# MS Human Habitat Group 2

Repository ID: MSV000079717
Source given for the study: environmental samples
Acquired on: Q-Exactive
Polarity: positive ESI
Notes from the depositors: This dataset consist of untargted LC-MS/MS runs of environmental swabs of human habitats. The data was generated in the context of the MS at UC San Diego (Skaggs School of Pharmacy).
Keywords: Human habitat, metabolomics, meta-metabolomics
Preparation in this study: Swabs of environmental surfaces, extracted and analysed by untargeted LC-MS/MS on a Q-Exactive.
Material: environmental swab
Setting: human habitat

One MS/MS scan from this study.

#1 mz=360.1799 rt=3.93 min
81.0705(431) [C6H9+] 83.0861(216) [C6H11+] 85.0653(224) [C5H9O+] 91.0548(326) [C7H7+] 93.0704(422) [C7H9+] 95.0497(221) [C6H7O+] 95.0860(519) [C7H11+] 97.0652(277) [C6H9O+] 99.0445(752) [C5H7O2+] 103.0394(445) [C4H7O3+] 105.0703(222) [C8H9+] 107.0859(497) [C8H11+] 109.0653(288) [C7H9O+] 109.1015(367) [C8H13+] 111.0808(270) [C7H11O+] 115.0758(251) [C6H11O2+] 119.0858(328) [C9H11+] 121.1028(348) 123.0806(393) [C8H11O+] 125.0963(498) [C8H13O+] 133.1012(316) 137.0961(308) [C9H13O+] 147.1171(240) [C11H15+] 167.0730(531) [C12H9N+•] 168.0809(229) [C12H10N+] 214.0895(279) 254.1538(253) [C17H20NO+] 258.1487(363) [C16H20NO2+] 270.1488(999) [C17H20NO2+ (C3H6O3 lost)] 271.1563(223) [C17H21NO2+•] 282.1487(961) [C18H20NO2+ (C2H6O3 lost)] 283.1526(225) 296.1646(366) [C19H22NO2+ (CH2O2 + H2O lost)] 300.1591(838) [C18H22NO3+ (C2H4O2 lost)] 314.1753(287) [C19H24NO3+ (CH2O2 lost)] 360.1806(813) [C20H26NO5+ precursor]
Call: C20H26NO5+; most likely C20H25NO5 as [M+H]+. No structure assigned. Confidence 0.82.
